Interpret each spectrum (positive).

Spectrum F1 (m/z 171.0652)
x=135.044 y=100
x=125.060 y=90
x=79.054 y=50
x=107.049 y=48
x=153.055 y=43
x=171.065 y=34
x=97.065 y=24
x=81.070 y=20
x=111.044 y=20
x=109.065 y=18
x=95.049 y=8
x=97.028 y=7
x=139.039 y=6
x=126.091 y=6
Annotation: Peaks explained: 135.044 C8H7O2+, 125.060 C7H9O2+, 79.054 C6H7+. C8H11O4+; most likely C8H10O4 as [M+H]+. No structure assigned. Confidence 0.79. Eluted at 2.8 min.

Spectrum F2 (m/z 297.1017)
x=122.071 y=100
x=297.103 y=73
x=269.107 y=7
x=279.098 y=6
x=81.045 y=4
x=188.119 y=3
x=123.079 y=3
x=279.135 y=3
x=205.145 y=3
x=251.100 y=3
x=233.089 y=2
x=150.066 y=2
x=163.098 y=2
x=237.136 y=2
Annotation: Ion formula C12H17N4O3S+; adduct and structure open. Class: Diazines. Confidence 0.98. Eluted at 1.0 min.

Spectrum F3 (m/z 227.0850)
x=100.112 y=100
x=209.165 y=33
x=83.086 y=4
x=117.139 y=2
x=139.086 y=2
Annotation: Unknown. Eluted at 2.9 min.

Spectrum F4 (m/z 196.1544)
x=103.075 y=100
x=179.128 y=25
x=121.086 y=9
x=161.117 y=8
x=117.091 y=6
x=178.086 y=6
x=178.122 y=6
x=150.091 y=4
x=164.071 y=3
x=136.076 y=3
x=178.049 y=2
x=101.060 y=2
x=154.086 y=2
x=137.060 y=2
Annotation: Main product ions: 179.128 C8H19O4+, 161.117 C8H17O3+, 121.086 C5H13O3+, 117.091 C6H13O2+, 103.075 C5H11O2+. C8H22NO4+; most likely C8H18O4 as [M+NH4]+. No structure assigned. Class: Organooxygen compounds. Confidence 0.98. Eluted at 2.6 min.
Candidates for C8H18O4 [M+NH4]+, with the chance of each: 2-(2-(2-ethoxyethoxy)ethoxy)ethanol, COCCOCCOCCOC 8%; 3-[3-(2-hydroxyethoxy)propoxy]propan-1-ol, OCCCOCCCOCCO 3%; 1-[1-(2-hydroxyethoxy)propan-2-yloxy]propan-2-ol, CC(O)COC(C)COCCO (in silico) 3%; not listed 86%

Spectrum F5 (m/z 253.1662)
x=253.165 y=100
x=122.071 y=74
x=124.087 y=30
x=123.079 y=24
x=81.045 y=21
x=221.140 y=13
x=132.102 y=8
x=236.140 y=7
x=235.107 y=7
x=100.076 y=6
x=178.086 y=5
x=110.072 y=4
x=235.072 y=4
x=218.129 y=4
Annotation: Main product ions: 124.087 C6H10N3+, 122.071 C6H8N3+, 81.045 C4H5N2+. Ion formula C12H21N4O2+; adduct and structure open. Confidence 0.99. Eluted at 0.9 min.

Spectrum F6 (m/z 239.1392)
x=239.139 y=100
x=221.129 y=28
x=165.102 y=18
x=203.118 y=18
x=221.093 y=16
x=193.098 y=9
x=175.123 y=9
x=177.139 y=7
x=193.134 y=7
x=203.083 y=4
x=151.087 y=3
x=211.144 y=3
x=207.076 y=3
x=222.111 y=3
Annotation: Ion formula C12H19N2O3+; adduct and structure open. Confidence 0.99. Eluted at 2.3 min.

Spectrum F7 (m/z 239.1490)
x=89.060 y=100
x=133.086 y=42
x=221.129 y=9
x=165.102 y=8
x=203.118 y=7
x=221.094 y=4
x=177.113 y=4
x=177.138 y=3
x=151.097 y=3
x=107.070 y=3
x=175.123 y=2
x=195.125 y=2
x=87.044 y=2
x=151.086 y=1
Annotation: Main product ions: 133.086 C6H13O3+, 89.060 C4H9O2+. Ion formula C10H23O6+; adduct and structure open. Class: Organooxygen compounds. May be an in-source fragment. Confidence 1.00. Eluted at 2.3 min.

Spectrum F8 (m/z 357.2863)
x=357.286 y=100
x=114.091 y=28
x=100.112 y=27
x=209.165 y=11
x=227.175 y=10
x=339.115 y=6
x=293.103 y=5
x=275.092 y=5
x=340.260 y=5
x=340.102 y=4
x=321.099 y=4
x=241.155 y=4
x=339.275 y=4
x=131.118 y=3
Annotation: C18H37N4O3+; most likely C18H36N4O3 as [M+H]+. No structure assigned. Confidence 0.93. Eluted at 2.7 min.

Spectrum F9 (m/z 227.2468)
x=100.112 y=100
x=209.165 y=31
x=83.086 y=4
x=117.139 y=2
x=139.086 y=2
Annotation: No annotation. Eluted at 2.9 min.

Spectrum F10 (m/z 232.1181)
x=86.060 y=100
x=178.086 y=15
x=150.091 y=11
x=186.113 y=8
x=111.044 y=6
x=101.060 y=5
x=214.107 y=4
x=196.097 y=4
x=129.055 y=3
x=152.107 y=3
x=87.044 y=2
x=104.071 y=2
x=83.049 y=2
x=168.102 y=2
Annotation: Main product ions: 178.086 C10H12NO2+, 150.091 C9H12NO+, 86.060 C4H8NO+. C10H18NO5+; most likely C10H17NO5 as [M+H]+. No structure assigned. Class: Carboxylic acids and derivatives. Confidence 0.99. Eluted at 2.5 min.
Candidates for C10H17NO5 [M+H]+, with the chance of each: 6-(3-carboxypropylamino)-6-oxohexanoic acid, O=C(O)CCCCC(=O)NCCCC(=O)O (in silico) 15%; not listed 85%

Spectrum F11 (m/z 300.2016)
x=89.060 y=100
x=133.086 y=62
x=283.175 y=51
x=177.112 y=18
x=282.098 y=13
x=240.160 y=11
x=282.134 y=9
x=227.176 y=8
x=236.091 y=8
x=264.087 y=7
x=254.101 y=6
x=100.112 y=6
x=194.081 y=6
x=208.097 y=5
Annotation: Ion formula C12H30NO7+; adduct and structure open. This ion alone may not settle the call. Confidence 0.95. Eluted at 3.0 min.

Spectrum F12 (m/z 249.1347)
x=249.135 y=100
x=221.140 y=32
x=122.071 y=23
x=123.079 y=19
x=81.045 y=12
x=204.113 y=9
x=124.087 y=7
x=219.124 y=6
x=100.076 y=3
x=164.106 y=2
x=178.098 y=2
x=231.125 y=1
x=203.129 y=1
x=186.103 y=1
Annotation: C12H17N4O2+; most likely C12H16N4O2 as [M+H]+. No structure assigned. Class: Diazines. Confidence 0.85. Eluted at 1.2 min.
Candidates for C12H16N4O2 [M+H]+, with the chance of each: CC(=CC=CO)N(C=O)Cc1cnc(C)nc1N (in silico) 13%; not listed 87%

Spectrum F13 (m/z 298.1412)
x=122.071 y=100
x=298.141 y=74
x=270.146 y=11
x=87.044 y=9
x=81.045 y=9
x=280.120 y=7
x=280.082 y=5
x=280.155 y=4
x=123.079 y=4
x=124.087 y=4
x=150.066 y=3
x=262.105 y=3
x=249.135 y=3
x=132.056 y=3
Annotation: Ion formula C16H21NNaO3+; adduct and structure open. This ion alone may not settle the call. Confidence 0.97. Eluted at 2.8 min.

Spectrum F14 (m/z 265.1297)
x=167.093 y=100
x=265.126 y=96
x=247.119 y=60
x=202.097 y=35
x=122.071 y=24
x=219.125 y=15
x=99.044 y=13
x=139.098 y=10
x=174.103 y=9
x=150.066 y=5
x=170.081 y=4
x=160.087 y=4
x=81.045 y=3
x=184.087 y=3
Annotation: No annotation. Eluted at 1.0 min.

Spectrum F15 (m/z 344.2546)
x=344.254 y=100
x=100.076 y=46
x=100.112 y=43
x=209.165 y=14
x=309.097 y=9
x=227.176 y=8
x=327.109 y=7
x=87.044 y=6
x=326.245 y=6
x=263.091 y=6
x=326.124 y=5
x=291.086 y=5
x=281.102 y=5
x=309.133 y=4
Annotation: C17H34N3O4+; most likely C17H33N3O4 as [M+H]+. No structure assigned. Confidence 0.96. Eluted at 2.8 min.

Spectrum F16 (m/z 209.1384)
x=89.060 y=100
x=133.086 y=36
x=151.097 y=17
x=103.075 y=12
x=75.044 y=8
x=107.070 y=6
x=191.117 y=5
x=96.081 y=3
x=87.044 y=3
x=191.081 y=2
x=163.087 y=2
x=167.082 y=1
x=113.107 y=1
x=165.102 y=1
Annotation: C9H21O5+; most likely C9H20O5 as [M+H]+. No structure assigned. Class: Organooxygen compounds. Confidence 0.97. Eluted at 2.5 min.
Candidates for C9H20O5 [M+H]+, with the chance of each: 2-[2-[2-(2-hydroxyethoxy)ethoxy]ethoxy]propan-1-ol, CC(CO)OCCOCCOCCO (in silico) 16%; COCCOCCOCCOCCO 6%; not listed 78%

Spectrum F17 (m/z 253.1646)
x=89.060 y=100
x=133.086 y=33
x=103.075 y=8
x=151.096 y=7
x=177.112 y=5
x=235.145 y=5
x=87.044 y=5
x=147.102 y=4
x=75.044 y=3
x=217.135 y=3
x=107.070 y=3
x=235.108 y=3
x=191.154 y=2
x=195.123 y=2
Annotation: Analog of Tetraethyleneglycol monobutyl ether (CCCCOCCOCCOCCOCCO); mass difference +1.9793, +O -CH2. (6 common, 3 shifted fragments) Ion C11H25O6+, neutral C11H24O6. The link is tentative. Eluted at 3.1 min.

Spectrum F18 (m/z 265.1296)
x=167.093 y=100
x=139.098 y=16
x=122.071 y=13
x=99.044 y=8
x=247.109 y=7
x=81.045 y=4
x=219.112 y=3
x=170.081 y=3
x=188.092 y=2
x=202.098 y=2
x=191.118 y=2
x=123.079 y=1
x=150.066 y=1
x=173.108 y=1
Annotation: Ion formula C12H17N4O3+; adduct and structure open. Confidence 1.00. Eluted at 1.5 min.

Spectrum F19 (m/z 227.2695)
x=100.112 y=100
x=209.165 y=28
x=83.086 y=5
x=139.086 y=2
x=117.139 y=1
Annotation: Unassigned. Eluted at 2.9 min.

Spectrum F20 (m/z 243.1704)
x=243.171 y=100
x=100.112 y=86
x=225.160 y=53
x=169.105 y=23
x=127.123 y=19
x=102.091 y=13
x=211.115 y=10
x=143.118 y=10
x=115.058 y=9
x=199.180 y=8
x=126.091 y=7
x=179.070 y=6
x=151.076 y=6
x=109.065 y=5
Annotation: Ion formula C12H23N2O3+; adduct and structure open. Confidence 1.00. Eluted at 2.7 min.

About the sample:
Source given for the study: environmental samples
Mass spectrometer: Q Exactive
Preparation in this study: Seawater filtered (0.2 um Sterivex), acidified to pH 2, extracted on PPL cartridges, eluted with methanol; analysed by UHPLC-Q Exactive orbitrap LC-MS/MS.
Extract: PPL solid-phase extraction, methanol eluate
Setting: dark incubation experiment
Material: seawater dissolved organic matter extract
Title: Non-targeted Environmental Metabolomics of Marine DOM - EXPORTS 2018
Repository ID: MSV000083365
